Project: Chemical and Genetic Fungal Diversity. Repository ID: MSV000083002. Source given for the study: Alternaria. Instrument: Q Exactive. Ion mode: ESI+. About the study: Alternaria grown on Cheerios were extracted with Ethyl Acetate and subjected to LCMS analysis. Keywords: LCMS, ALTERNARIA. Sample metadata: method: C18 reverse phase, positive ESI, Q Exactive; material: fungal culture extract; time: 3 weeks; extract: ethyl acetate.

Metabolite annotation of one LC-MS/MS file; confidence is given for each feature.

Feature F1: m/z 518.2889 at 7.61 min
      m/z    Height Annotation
   83.085         7  C6H11+
   95.085        41  C7H11+
  107.049        75  C7H7O+
  107.085         8  C8H11+
  109.101        11  C8H13+
  119.085         9  C9H11+
  121.101         9  C9H13+
  123.116        10  C9H15+
  133.101        16 C10H13+
  145.101         7 C11H13+
  147.044         7 C9H7O2+
  159.116        13 C12H15+
  161.132        13 C12H17+
  171.116         9 C13H15+
  173.132        12 C13H17+
  185.132        16 C14H17+
  187.148        22 C14H19+
  199.148        13 C15H19+
  200.070         8 C12H10NO2+
  201.164         9 C15H21+
  232.060         8 C12H10NO4+
  255.210        37 C19H27+
  269.226        13 C20H29+
  297.220        13 C21H29O+
  349.215        15 C24H29O2+ (C8H11NO3 lost)
  367.225        33 C24H31O3+ (C8H9NO2 lost)
  450.226        35 C27H32NO5+ (C5H8 lost)
  518.288       100 precursor
Call: The ion is C32H40NO5+.

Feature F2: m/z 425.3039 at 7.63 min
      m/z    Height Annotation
   57.070         6   C4H9+
   67.054         4   C5H7+
   69.070        30   C5H9+
   81.070        16   C6H9+
   83.049         4  C5H7O+
   83.085         8  C6H11+
   93.070         6   C7H9+
   95.085        17  C7H11+
   97.065         4  C6H9O+
   97.101         4  C7H13+
   99.080         6 C6H11O+
  107.085         5  C8H11+
  109.101        13  C8H13+
  111.117        18  C8H15+
  121.101        56  C9H13+
  123.117        14  C9H15+
  127.111         5 C8H15O+
  133.101         5 C10H13+
  139.111        57 C9H15O+
  157.122        84 C9H17O2+
  158.125         4
  173.096         5 C12H13O+
  283.168         4 C19H23O2+ (C9H18O lost)
  349.215         4
  379.226         9
  380.223        15
  407.293        15 C28H39O2+ (H2O lost)
  425.304       100 precursor
Call: The ion is C28H41O3+.

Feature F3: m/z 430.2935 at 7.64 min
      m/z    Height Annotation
  105.070         4   C8H9+
  119.085         5  C9H11+
  161.132        14 C12H17+
  163.148         7 C12H19+
  170.117        29 C9H16NO2+ from *c1c(O)c(C(C)CC)n(C)c1O
  182.117        26 C10H16NO2+
  196.096         8 C10H14NO3+ from *C(=O)c1c(O)c(C(C)CC)n(C)c1O
  196.133         7 C11H18NO2+
  213.163         5 C16H21+
  214.107       100 C10H16NO4+
  215.110         7
  217.195         4 C16H25+
  224.164         3 C13H22NO2+
  225.163         6 C17H21+
  231.174         4 C16H23O+ (C10H17NO3 lost)
  243.174         4 C17H23O+ (C9H17NO3 lost)
  261.184         4 C17H25O2+ from *C(=O)C1C2C(C)CC(C)CC2C=CC1C1(C)OC1C
  271.205         7
  316.226         7 C20H30NO2+ (C6H10O2 lost)
  340.226        11 C22H30NO2+ (C4H10O2 lost)
  355.214         4
  358.237        10 C22H32NO3+ from *C1C=CC2CC(C)CC(C)C2C1C(=O)c1c(O)c(C(C)CC)n(C)c1O
  384.289         5 C25H38NO2+ (CH2O2 lost)
  388.283         5 C24H38NO3+ (C2H2O lost)
  394.273        15 C26H36NO2+ (2 H2O lost)
  412.283        70 C26H38NO3+ (H2O lost)
  413.287        14
  430.293         9 precursor
Call: C26H39NO4, [M+H]+, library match (level 2). SMILES C1(C)CC(C)C2C(C=CC(C3(C)OC3C)C2C(=O)c2c(O)c(C(C)CC)n(C)c2O)C1

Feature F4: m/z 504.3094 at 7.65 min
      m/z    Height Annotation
   67.054        13   C5H7+
   95.085        85  C7H11+
  107.049        63  C7H7O+
  109.101         7  C8H13+
  119.085         7  C9H11+
  133.101        18 C10H13+
  145.064        12 C10H9O+
  147.116         7 C11H15+
  149.059         7 C9H9O2+
  159.116         8 C12H15+
  161.132        20 C12H17+
  173.132         8 C13H17+
  185.132         8 C14H17+
  187.148         9 C14H19+
  191.070        20 C11H11O3+
  199.148         8 C15H19+
  201.127         9 C14H17O+
  203.143         7 C14H19O+
  255.210        20 C19H27+
  269.226        32 C20H29+
  271.241        10 C20H31+
  279.210        13 C21H27+
  297.220       100 C21H29O+
  298.224        11
  436.247         9 C27H34NO4+ (C5H8 lost)
  486.298         9 C32H40NO3+ (H2O lost)
  487.283        12 C32H39O4+ (NH3 lost)
  504.309        36 precursor
Call: The ion is C32H42NO4+.

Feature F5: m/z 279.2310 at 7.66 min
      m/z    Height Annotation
   55.054         6   C4H7+
   67.054        71   C5H7+
   69.070        14   C5H9+
   79.054         5   C6H7+
   81.070       100 C6H9+ (C12H22O2 lost)
   83.085        11 C6H11+ (C12H20O2 lost)
   93.070         8 C7H9+ (C11H22O2 lost)
   95.085       100 C7H11+ (C11H20O2 lost)
   97.101         9 C7H13+ (C11H18O2 lost)
  107.085         9 C8H11+ (C10H20O2 lost)
  109.101        70 C8H13+ (C10H18O2 lost)
  119.085         5 C9H11+ (C9H20O2 lost)
  121.101        11 C9H13+ (C9H18O2 lost)
  123.116        45 C9H15+ (C9H16O2 lost)
  133.101         5 C10H13+ (C8H18O2 lost)
  135.116         9 C10H15+ (C8H16O2 lost)
  137.132        20 C10H17+ (C8H14O2 lost)
  147.116         6 C11H15+ (C7H16O2 lost)
  149.132         7 C11H17+ (C7H14O2 lost)
  151.148         6 C11H19+ (C7H12O2 lost)
  161.132         5 C12H17+ (C6H14O2 lost)
  163.148         5 C12H19+ (C6H12O2 lost)
  173.132         6
  223.169         4 C14H23O2+ (C4H8 lost)
  245.226         6
  261.221         6 C18H29O+ (H2O lost)
  263.236        10
  279.231        55 precursor
Call: The ion is C18H31O2+. Likely class: Fatty Acyls.

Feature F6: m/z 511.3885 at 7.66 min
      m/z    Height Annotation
   57.070         2
   88.075         5 C4H10NO+
  100.075         3
  154.065        11 C11H8N+
  156.080         5 C11H10N+
  167.072         2
  168.080        39 C12H10N+
  169.084         2
  170.096         1
  182.096         3
  184.075         1
  185.107        17 C12H13N2+
  194.096         2
  196.112         2
  206.096         3
  207.090         2
  212.106        28 C14H14NO+
  213.110         2
  222.115        13 C15H14N2+•
  224.107         2
  235.123         2
  237.138        98 C16H17N2+
  238.141         9
  255.148       100 C16H19N2O+
  256.152         9
  493.377         7 C32H49N2O2+ (H2O lost)
  494.380         1
  511.388        95 precursor
Call: Formula C32H50N2O3 ([M+H]+), rings plus double bonds: 9. No structure assigned.

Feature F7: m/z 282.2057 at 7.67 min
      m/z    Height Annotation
   55.054         6   C4H7+
   57.070         4   C4H9+
   67.054        10   C5H7+
   69.070         7   C5H9+
   70.065        32  C4H8N+
   81.070        12   C6H9+
   82.073         4
   83.085         7 C6H11+ (C10H17NO3 lost)
   84.081        72 C5H10N+ (C11H18O3 lost)
   85.065         9 C5H9O+ (C11H19NO2 lost)
   95.085        11 C7H11+ (C9H17NO3 lost)
   96.089         5
   97.101        11 C7H13+ (C9H15NO3 lost)
  100.075         7 C5H10NO+ (C11H18O2 lost)
  102.091        67 C5H12NO+ (C11H16O2 lost)
  107.085         4 C8H11+ (C8H17NO3 lost)
  109.101         6 C8H13+ (C8H15NO3 lost)
  110.104         4
  123.116         3 C9H15+ (C7H13NO3 lost)
  125.096        10 C8H13O+ (C8H15NO2 lost)
  126.091         3 C7H12NO+ (C9H16O2 lost)
  128.070        29 C6H10NO2+ (C10H18O lost)
  137.132         3 C10H17+ (C6H11NO3 lost)
  140.107         8 C8H14NO+ (C8H14O2 lost)
  246.229         5
  264.195        28 C16H26NO2+ (H2O lost)
  264.238         8
  282.205       100 precursor
Call: C16H28NO3+; most likely C16H27NO3 as [M+H]+. No structure assigned.
Ranked candidates for C16H27NO3 [M+H]+: CC=CCCCCC(=O)C(C)C(=O)N1CCCC1CO (0.25); other (0.75)

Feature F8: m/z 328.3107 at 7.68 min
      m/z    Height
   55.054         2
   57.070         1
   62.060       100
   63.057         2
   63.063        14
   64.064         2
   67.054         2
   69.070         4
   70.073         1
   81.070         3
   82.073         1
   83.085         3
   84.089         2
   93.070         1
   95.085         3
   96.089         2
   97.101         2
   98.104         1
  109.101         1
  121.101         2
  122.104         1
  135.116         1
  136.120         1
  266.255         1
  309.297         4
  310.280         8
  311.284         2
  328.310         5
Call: Not annotated.

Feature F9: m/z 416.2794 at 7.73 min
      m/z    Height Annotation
   58.065        18
   69.070         7   C5H9+
   95.085         8  C7H11+
  107.085         7  C8H11+
  109.101         6  C8H13+
  119.085        13  C9H11+
  134.096         7
  147.116         6 C11H15+
  156.102        27 C8H14NO2+
  161.132        14 C12H17+
  163.148         9 C12H19+
  168.102        22 C9H14NO2+
  170.117         7 C9H16NO2+
  182.117         9 C10H16NO2+
  200.091        77 C9H14NO4+
  213.163         6 C16H21+
  214.107        16 C10H16NO4+
  225.163         7 C17H21+ (C8H17NO4 lost)
  261.185         6 C17H25O2+ (C8H13NO2 lost)
  302.211         9 C19H28NO2+ (C6H10O2 lost)
  312.169         7
  326.211        13 C21H28NO2+ (C4H10O2 lost)
  344.221        13 C21H30NO3+ (C4H8O lost)
  374.267         9 C23H36NO3+ (C2H2O lost)
  380.259        17
  398.268       100 C25H36NO3+ (H2O lost)
  399.272        16
  416.277        15 precursor
Call: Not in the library, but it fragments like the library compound (CCC(C)c1c(O)c(C(=O)C2C3C(C)CC(C)CC3C=CC2C2(C)OC2C)c(O)n1C) offset by -14.0157 = -CH2. Likely C25H37NO4, observed as [M+H]+. Reads as one CH2 fewer (demethylated form or lower homolog). The link is tentative.

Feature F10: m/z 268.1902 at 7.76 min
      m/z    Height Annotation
   55.054         3
   57.070         2
   67.054         2
   69.070         3
   70.065       100 C4H8N+ (C11H18O3 lost)
   71.049         2
   71.068         3
   81.070         5 C6H9+ (C9H17NO3 lost)
   83.085         3
   86.060        11 C4H8NO+ (C11H18O2 lost)
   88.075        10 C4H10NO+ (C11H16O2 lost)
   95.085         4 C7H11+ (C8H15NO3 lost)
   96.044         2
   97.101         5 C7H13+ (C8H13NO3 lost)
  107.085         3
  109.101         2
  114.055         6 C5H8NO2+ (C10H18O lost)
  121.101         2
  125.096         8 C8H13O+ (C7H13NO2 lost)
  126.091        24 C7H12NO+ (C8H14O2 lost)
  135.116         3
  136.062         3
  142.086        14 C7H12NO2+ (C8H14O lost)
  206.154         4
  219.210         2
  250.180        10 C15H24NO2+ (H2O lost)
  251.179         4
  268.190        33 precursor
Call: The ion is C15H26NO3+.
Ranked candidates for C15H25NO3 [M+H]+: 1-(2-hydroxypyrrolidin-1-yl)-2-methyldec-8-ene-1,3-dione, CC=CCCCCC(=O)C(C)C(=O)N1CCCC1O (0.08); CC=CC(O)CCCC1OC2CCCN2C(=O)C1C (0.04); other (0.88)

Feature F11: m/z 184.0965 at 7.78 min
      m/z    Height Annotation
   70.065         9 C4H8N+ (C5H6O3 lost)
   72.081         3
   81.070         4 C6H9+ (C3H5NO3 lost)
   83.049         3
   93.070         3
   96.044        18 C5H6NO+ (C4H8O2 lost)
   97.065         3
  111.044         2
  115.039         4
  116.972         3
  117.979         3
  121.065         3
  121.101         3
  123.044         3
  125.059        20 C7H9O2+ (C2H5NO lost)
  132.966         2
  138.091         8 C8H12NO+ (CH2O2 lost)
  139.075        25 C8H11O2+ (CH3NO lost)
  141.983         5
  142.049         3
  142.086         3
  157.086         4
  165.090         3
  166.086       100 C9H12NO2+ (H2O lost)
  167.070        15 C9H11O3+ (NH3 lost)
  167.089         6
  167.106         2
  184.096        70 precursor
Call: C9H14NO3+; most likely C9H13NO3 as [M+H]+. No structure assigned.
Ranked candidates for C9H13NO3 [M+H]+: 3-Aipta, CC(=O)C1=C(O)C(C(C)C)NC1=O (0.16); other (0.84)

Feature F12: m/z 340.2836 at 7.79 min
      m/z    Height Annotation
   55.054         4   C4H7+
   57.070         5   C4H9+
   60.045        28 C2H6NO+
   67.054         4   C5H7+
   69.070        14   C5H9+
   81.070        10   C6H9+
   83.085        13  C6H11+
   95.085        10  C7H11+
   97.101        10  C7H13+
  107.085         3  C8H11+
  109.101         7  C8H13+
  111.117         4  C8H15+
  121.101         4  C9H13+
  123.116         4  C9H15+
  133.064        17  C9H9O+
  133.101         4 C10H13+
  135.117         3 C10H15+
  137.096         3 C9H13O+
  142.159         8 C9H20N+ (C11H18O3 lost)
  147.116         4 C11H15+ (C9H23NO3 lost)
  154.122         3 C9H16NO+ (C11H22O2 lost)
  161.132         3 C12H17+ (C8H21NO3 lost)
  245.226         4 C18H29+ (C2H9NO3 lost)
  263.236         7 C18H31O+ (C2H7NO2 lost)
  280.263        11 C18H34NO+ (C2H4O2 lost)
  298.273        20 C18H36NO2+ (C2H2O lost)
  322.273         5 C20H36NO2+ (H2O lost)
  340.283       100 precursor
Call: The ion is C20H38NO3+.

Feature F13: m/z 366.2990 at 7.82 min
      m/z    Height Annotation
   62.060        11 C2H8NO+
   67.054         2
   69.070         2
   81.070         3
   83.085         1
   86.060         4 C4H8NO+
   87.044         6 C4H7O2+
   95.085         3
   98.060         3
  104.070         8 C4H10NO2+
  109.101         1
  306.278       100 C20H36NO+ (C2H4O2 lost)
  307.282        12
  324.289         7 C20H38NO2+ (C2H2O lost)
  366.299         1 precursor
Call: C22H40NO3+; most likely C22H39NO3 as [M+H]+. No structure assigned.
Ranked candidates for C22H39NO3 [M+H]+: CCCCCC=CCC=CCCCCCCCC(=O)NCCOC(C)=O (in silico) (0.22); other (0.78)

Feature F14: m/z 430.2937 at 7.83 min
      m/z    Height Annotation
   69.070         4   C5H9+
   95.085         4  C7H11+
  105.070         4   C8H9+
  119.085         5  C9H11+
  145.101         4 C11H13+
  161.132        12 C12H17+
  163.148         7 C12H19+
  170.117        30 C9H16NO2+ from *c1c(O)c(C(C)CC)n(C)c1O
  182.117        27 C10H16NO2+
  196.096         8 C10H14NO3+ from *C(=O)c1c(O)c(C(C)CC)n(C)c1O
  196.133         6 C11H18NO2+
  213.163         5 C16H21+
  214.107       100 C10H16NO4+
  215.110         6
  225.163         6 C17H21+
  243.174         4 C17H23O+ (C9H17NO3 lost)
  261.184         4 C17H25O2+ from *C(=O)C1C2C(C)CC(C)CC2C=CC1C1(C)OC1C
  271.205         6
  316.226         6 C20H30NO2+ (C6H10O2 lost)
  340.226        12 C22H30NO2+ (C4H10O2 lost)
  355.213         4
  358.236        11 C22H32NO3+ from *C1C=CC2CC(C)CC(C)C2C1C(=O)c1c(O)c(C(C)CC)n(C)c1O
  384.289         4 C25H38NO2+ (CH2O2 lost)
  388.284         5 C24H38NO3+ (C2H2O lost)
  394.273        14 C26H36NO2+ (2 H2O lost)
  412.283        69 C26H38NO3+ (H2O lost)
  413.287        12
  430.293         9 precursor
Call: [M+H]+ of C26H39NO4; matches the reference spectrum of CCC(C)c1c(O)c(C(=O)C2C3C(C)CC(C)CC3C=CC2C2(C)OC2C)c(O)n1C.

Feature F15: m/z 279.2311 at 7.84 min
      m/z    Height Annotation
   55.054         6   C4H7+
   67.054        73   C5H7+
   69.070        11   C5H9+
   79.054         5   C6H7+
   81.070       100 C6H9+ (C12H22O2 lost)
   83.085         9 C6H11+ (C12H20O2 lost)
   93.070         9 C7H9+ (C11H22O2 lost)
   95.085        95 C7H11+ (C11H20O2 lost)
   97.101         7 C7H13+ (C11H18O2 lost)
   99.080         5 C6H11O+ (C12H20O lost)
  107.085         9 C8H11+ (C10H20O2 lost)
  109.101        58 C8H13+ (C10H18O2 lost)
  119.085         5 C9H11+ (C9H20O2 lost)
  121.101        11 C9H13+ (C9H18O2 lost)
  123.116        39 C9H15+ (C9H16O2 lost)
  133.101         6 C10H13+ (C8H18O2 lost)
  135.116         9 C10H15+ (C8H16O2 lost)
  137.132        19 C10H17+ (C8H14O2 lost)
  138.091         5
  147.116         6 C11H15+ (C7H16O2 lost)
  149.023         6
  149.132         7 C11H17+ (C7H14O2 lost)
  151.148         6 C11H19+ (C7H12O2 lost)
  173.132         9
  209.153         5 C13H21O2+ (C5H10 lost)
  243.210         5 C18H27+ (2 H2O lost)
  261.221         7 C18H29O+ (H2O lost)
  279.231        51 precursor
Call: The ion is C18H31O2+.

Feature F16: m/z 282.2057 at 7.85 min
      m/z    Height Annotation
   55.054         4   C4H7+
   56.050         3  C3H6N+
   57.070         4   C4H9+
   67.054         6   C5H7+
   69.070         5   C5H9+
   70.065        37  C4H8N+
   81.070         7   C6H9+
   83.085         4 C6H11+ (C10H17NO3 lost)
   84.081        68 C5H10N+ (C11H18O3 lost)
   85.065         8 C5H9O+ (C11H19NO2 lost)
   95.085         6 C7H11+ (C9H17NO3 lost)
   97.101        10 C7H13+ (C9H15NO3 lost)
  100.075         7 C5H10NO+ (C11H18O2 lost)
  102.091        63 C5H12NO+ (C11H16O2 lost)
  107.085         3 C8H11+ (C8H17NO3 lost)
  109.101         3 C8H13+ (C8H15NO3 lost)
  125.096        11 C8H13O+ (C8H15NO2 lost)
  126.091         4 C7H12NO+ (C9H16O2 lost)
  128.070        26 C6H10NO2+ (C10H18O lost)
  135.116         2
  137.132         2
  140.107         9 C8H14NO+ (C8H14O2 lost)
  155.143         2
  181.122         3 C11H17O2+ (C5H11NO lost)
  242.076         3
  264.195        29 C16H26NO2+ (H2O lost)
  265.198         3
  282.205       100 precursor
Call: C16H28NO3+; most likely C16H27NO3 as [M+H]+. No structure assigned.
Ranked candidates for C16H27NO3 [M+H]+: CC=CCCCCC(=O)C(C)C(=O)N1CCCC1CO (0.25); other (0.75)

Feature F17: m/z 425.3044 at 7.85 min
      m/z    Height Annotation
   55.054         4   C4H7+
   57.070        20   C4H9+
   67.054         4   C5H7+
   69.070       100   C5H9+
   81.070        10   C6H9+
   83.085        30  C6H11+
   93.070         6   C7H9+
   95.085         7  C7H11+
  105.070         3
  107.085         4  C8H11+
  109.101         6  C8H13+
  123.117         8  C9H15+
  125.132        18  C9H17+
  131.085         6 C10H11+
  137.059         6 C8H9O2+
  147.116         5 C11H15+
  161.096         4
  163.111         8 C11H15O+
  185.132         4
  189.091         5 C12H13O2+
  191.106        15 C12H15O2+
  245.153         5 C16H21O2+ (C12H20O lost)
  283.168        10 C19H23O2+ (C9H18O lost)
  301.179         8 C19H25O3+ (C9H16 lost)
  315.231        12 C21H31O2+ (C7H10O lost)
  379.299         5 C27H39O+ (CH2O2 lost)
  407.293        10 C28H39O2+ (H2O lost)
  425.304        44 precursor
Call: The ion is C28H41O3+.

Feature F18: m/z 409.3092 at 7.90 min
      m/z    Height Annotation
   55.054         7   C4H7+
   57.070        10   C4H9+
   59.049         7  C3H7O+
   69.070        48   C5H9+
   81.070        14   C6H9+
   83.085        20  C6H11+
   95.085        10  C7H11+
  107.085         7  C8H11+
  109.101         7  C8H13+
  121.101         6  C9H13+
  123.117        11  C9H15+
  145.101         5 C11H13+
  173.096        11 C12H13O+
  191.106         9 C12H15O2+
  197.132         6 C15H17+
  211.148         7 C16H19+ (C12H22O2 lost)
  213.127         6 C15H17O+ (C13H24O lost)
  237.163         5 C18H21+ (C10H20O2 lost)
  247.147         5
  253.158         5 C18H21O+ (C10H20O lost)
  267.174        17 C19H23O+ (C9H18O lost)
  268.181        43 C19H24O+•
  269.187        10
  285.184         6 C19H25O2+ (C9H16 lost)
  363.304         8 C27H39+ (CH2O2 lost)
  381.314        18 C27H41O+ (CO lost)
  391.298        12 C28H39O+ (H2O lost)
  409.310       100 precursor
Call: Tentative composition C28H41O2+.

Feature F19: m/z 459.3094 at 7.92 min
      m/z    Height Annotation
   57.070        11   C4H9+
   69.070        46   C5H9+
   81.070        10   C6H9+
   83.085        18  C6H11+
   93.070        11   C7H9+
   95.085        12  C7H11+
  107.085        13  C8H11+
  109.065         5  C7H9O+
  109.101         6  C8H13+
  121.101         9  C9H13+
  123.117         5  C9H15+
  125.132        12  C9H17+
  127.075         9 C7H11O2+
  135.116         7 C10H15+
  145.101         6 C11H13+
  147.116         8 C11H15+
  149.132        49 C11H17+
  163.148         8 C12H19+
  173.096         6 C12H13O+
  191.106        22 C12H15O2+
  199.148         5 C15H19+
  219.210        12 C16H27+
  227.142         4 C16H19O+
  231.137         5 C15H19O2+
  245.153        10 C16H21O2+
  315.231       100 C21H31O2+ (C7H12O3 lost)
  316.234        14
  333.241         7 C21H33O3+ (C7H10O2 lost)
Call: The ion is C28H43O5+. Likely class: Prenol lipids.

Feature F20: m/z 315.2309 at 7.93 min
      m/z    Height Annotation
   55.054         4   C4H7+
   57.070        10   C4H9+
   69.070        47   C5H9+
   71.085         4  C5H11+
   81.070         7   C6H9+
   83.085        13  C6H11+
   93.070        11   C7H9+
   95.085         9  C7H11+
  105.070         4   C8H9+
  107.085        12  C8H11+
  109.101         3  C8H13+
  119.085         4 C9H11+ (C12H20O2 lost)
  121.101         7 C9H13+ (C12H18O2 lost)
  131.085         4 C10H11+ (C11H20O2 lost)
  133.101         3 C10H13+ (C11H18O2 lost)
  135.116         4 C10H15+ (C11H16O2 lost)
  143.085         4 C11H11+ (C10H20O2 lost)
  145.101         5 C11H13+ (C10H18O2 lost)
  147.116         4 C11H15+ (C10H16O2 lost)
  149.132        18 C11H17+ (C10H14O2 lost)
  157.101         3 C12H13+ (C9H18O2 lost)
  163.148         3 C12H19+ (C9H12O2 lost)
  173.096         4 C12H13O+ (C9H18O lost)
  185.132         3 C14H17+ (C7H14O2 lost)
  189.091         3 C12H13O2+ (C9H18 lost)
  191.106         4 C12H15O2+ (C9H16 lost)
  199.148         4 C15H19+ (C6H12O2 lost)
  315.231       100 precursor
Call: The ion is C21H31O2+.
